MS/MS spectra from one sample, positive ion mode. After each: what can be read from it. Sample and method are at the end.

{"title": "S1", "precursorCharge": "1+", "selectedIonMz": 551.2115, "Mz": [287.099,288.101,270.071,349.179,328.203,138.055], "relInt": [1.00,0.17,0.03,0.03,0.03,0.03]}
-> The ion is C26H32N4NaO8+. Class: Carboxylic acids and derivatives. (p = 0.99). Retention 150 s.

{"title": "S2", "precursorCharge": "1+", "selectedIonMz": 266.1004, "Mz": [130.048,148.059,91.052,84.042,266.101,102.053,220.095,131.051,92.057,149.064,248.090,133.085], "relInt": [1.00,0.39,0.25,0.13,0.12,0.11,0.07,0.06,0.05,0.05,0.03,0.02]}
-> C13H15NO5, seen as [M+H]+. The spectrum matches N-Phenylacetylglutamic acid, O=C(O)CCC(NC(=O)Cc1ccccc1)C(=O)O (MSI level 2). Regioisomers cannot be ruled out by MS2. Compound class: Organic acids and derivatives > Carboxylic acids and derivatives. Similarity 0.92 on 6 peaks. Retention 165 s.
Fragment ions: 266.101 C13H16NO5+ (precursor) | 148.059 C5H10NO4+

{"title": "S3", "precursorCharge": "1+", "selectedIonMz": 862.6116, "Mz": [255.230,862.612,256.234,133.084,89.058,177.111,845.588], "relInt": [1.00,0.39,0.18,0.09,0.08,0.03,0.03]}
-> Formula C46H85O11P ([M+NH4]+), rings plus double bonds: 5. No structure assigned. Retention 410 s.
Fragment ions: 862.612 C46H89NO11P+ (precursor) | 255.230 C16H31O2+

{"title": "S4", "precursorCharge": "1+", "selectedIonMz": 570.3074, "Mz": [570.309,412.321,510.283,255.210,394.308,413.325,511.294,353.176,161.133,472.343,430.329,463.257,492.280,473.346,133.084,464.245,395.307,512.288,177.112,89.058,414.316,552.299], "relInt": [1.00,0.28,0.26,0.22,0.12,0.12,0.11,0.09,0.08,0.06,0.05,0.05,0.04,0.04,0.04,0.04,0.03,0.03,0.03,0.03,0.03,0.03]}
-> C29H48NO8S+; most likely C29H47NO8S as [M+H]+. No structure assigned. Class: Steroids and steroid derivatives. (p = 0.92). Retention 248 s.
Fragment ions: 570.309 C29H48NO8S+ (precursor) | 552.299 C29H46NO7S+ (loss of H2O) | 511.294 C27H45NO6S+• | 492.280 C27H42NO5S+ (loss of C2H6O3) | 473.346 C29H47NO4+• | 472.343 C29H46NO4+ (loss of H2O4S) | 464.245 C25H38NO5S+ | 430.329 C27H44NO3+ | 414.316 C27H44NS+ | 394.308 C27H40NO+ | 353.176 C19H29O4S+ | 255.210 C19H27+ | 161.133 C12H17+

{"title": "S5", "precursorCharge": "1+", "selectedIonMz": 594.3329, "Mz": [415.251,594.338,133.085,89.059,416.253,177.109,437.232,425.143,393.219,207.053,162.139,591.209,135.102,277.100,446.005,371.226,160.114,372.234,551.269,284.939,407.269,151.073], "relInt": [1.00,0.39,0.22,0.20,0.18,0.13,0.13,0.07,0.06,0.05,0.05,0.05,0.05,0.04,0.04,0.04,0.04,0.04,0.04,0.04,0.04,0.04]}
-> C24H52NO15+; most likely C24H48O15 as [M+NH4]+. No structure assigned. Class: Organooxygen compounds. (p = 0.92). Retention 161 s.
Ranked candidates for C24H48O15 [M+NH4]+: OCCOCCOCCOCCOCCOCCOCCOCCOCCOC1OC(CO)C(O)C(O)C1O (in silico), p=21% | something else, p=79%
Fragment ions: 594.338 C24H52NO15+ (precursor) | 415.251 C18H39O10+ | 371.226 C16H35O9+ | 277.100 C22H13+ | 135.102 C6H15O3+ | 89.059 C4H9O2+

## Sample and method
Source: Homo sapiens
Acquired on: maXis
Study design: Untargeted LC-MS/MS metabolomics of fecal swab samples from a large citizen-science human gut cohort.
Clinical group: unhealthy (not otherwise specified)
Extract: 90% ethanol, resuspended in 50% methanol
Material: feces
Dataset: AmericanGut3K dataset
Keywords: Fecal
Accession: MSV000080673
